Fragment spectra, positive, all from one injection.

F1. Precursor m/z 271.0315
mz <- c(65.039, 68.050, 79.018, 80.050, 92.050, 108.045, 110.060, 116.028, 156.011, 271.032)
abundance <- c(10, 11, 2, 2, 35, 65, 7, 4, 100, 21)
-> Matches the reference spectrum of sulfamethizole. Formula C9H10N4O2S2, ion [M+H]+, structure Cc1nnc(NS(=O)(=O)c2ccc(N)cc2)s1. Isomers are not excluded. Class: Benzenoids > Benzene and substituted derivatives. It comes off at 2.6 min.
Annotated peaks: 271.032 C9H11N4O2S2+ (precursor); 156.011 C6H6NO2S+ (piece *S(=O)(=O)c1ccc(N)cc1); 116.028 C3H6N3S+; 110.060 C6H8NO+; 108.045 C6H6NO+; 92.050 C6H6N+ (piece *c1ccc(N)cc1); 68.050 C4H6N+; 65.039 C5H5+

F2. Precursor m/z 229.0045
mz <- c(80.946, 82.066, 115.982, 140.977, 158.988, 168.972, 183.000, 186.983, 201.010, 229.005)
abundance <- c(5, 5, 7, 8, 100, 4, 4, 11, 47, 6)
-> No confident match or formula. It comes off at 2.7 min.

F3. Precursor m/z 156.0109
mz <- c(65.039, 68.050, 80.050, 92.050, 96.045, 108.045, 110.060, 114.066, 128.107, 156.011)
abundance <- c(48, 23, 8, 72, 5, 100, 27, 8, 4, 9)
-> The ion is C6H6NO2S+. Class: Benzene and substituted derivatives. Possibly an in-source product of F1. It comes off at 2.7 min.
Annotated peaks: 156.011 C6H6NO2S+ (precursor); 108.045 C6H6NO+; 96.045 C5H6NO+; 92.050 C6H6N+; 80.050 C5H6N+; 68.050 C4H6N+; 65.039 C5H5+

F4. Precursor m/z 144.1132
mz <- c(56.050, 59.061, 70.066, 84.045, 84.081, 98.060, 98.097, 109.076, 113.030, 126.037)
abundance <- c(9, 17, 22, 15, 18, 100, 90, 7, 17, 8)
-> Likely formula C6H13N3O ([M+H]+, ion C6H14N3O+). It comes off at 2.6 min.
Annotated peaks: 109.076 C6H9N2+; 98.060 C5H8NO+; 84.081 C5H10N+; 84.045 C4H6NO+; 70.066 C4H8N+; 59.061 C2H7N2+; 56.050 C3H6N+

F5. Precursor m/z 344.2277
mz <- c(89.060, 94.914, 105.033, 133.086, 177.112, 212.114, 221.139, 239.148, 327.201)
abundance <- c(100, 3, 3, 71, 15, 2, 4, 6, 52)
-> Best structure, with high confidence: heptaethylene glycol, OCCOCCOCCOCCOCCOCCOCCO (C14H30O8, [M+NH4]+). Class: Organooxygen compounds. It comes off at 2.5 min.
Ranked candidates for C14H30O8 [M+NH4]+: heptaethylene glycol, OCCOCCOCCOCCOCCOCCOCCO 96%; none of these 4%
Annotated peaks: 327.201 C14H31O8+; 239.148 C10H23O6+ (piece *OCCOCCOCCOCCOCCO); 177.112 C8H17O4+ (piece *CCOCCOCCOCCO); 133.086 C6H13O3+ (piece *CCOCCOCCO); 89.060 C4H9O2+ (piece *CCOCCO)

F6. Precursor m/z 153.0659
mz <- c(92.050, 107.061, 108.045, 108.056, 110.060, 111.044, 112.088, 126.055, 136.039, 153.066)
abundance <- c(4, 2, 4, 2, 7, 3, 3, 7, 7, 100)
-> Likely formula C7H8N2O2 ([M+H]+, ion C7H9N2O2+). It comes off at 2.4 min.
Annotated peaks: 153.066 C7H9N2O2+ (precursor); 136.039 C7H6NO2+; 126.055 C6H8NO2+; 111.044 C6H7O2+; 110.060 C6H8NO+; 108.045 C6H6NO+; 107.061 C6H7N2+; 92.050 C6H6N+

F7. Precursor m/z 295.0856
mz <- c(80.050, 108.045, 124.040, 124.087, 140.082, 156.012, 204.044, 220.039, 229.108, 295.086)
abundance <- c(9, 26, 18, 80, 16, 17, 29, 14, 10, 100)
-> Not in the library, but it fragments like Sulfisomidine (Cc1cc(NS(=O)(=O)c2ccc(N)cc2)nc(C)n1) offset by +15.9949 = +O. 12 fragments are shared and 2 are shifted. Ion C12H15N4O3S+, neutral C12H14N4O3S. The link is tentative. It comes off at 2.5 min.
Annotated peaks: 295.086 C12H15N4O3S+ (precursor); 229.108 C12H13N4O+; 204.044 C6H10N3O3S+; 156.012 C6H6NO2S+; 140.082 C6H10N3O+; 124.087 C6H10N3+; 124.040 C6H6NO2+; 108.045 C6H6NO+

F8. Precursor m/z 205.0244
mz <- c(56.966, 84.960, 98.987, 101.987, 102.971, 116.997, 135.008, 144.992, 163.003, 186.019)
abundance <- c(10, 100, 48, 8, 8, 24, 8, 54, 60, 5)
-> No annotation. It comes off at 2.5 min.

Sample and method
Acquired on: Q Exactive Plus
Study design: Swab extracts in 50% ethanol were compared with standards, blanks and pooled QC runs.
Method: positive mode, Q Exactive Plus
Run type: standard
Material: carnitine standard
Study: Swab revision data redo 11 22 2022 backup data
Tags: mass spectrometry, Carnitine, Cyclobenzaprine, Hydroxybupropion, Phenylacetyl L-glutamine
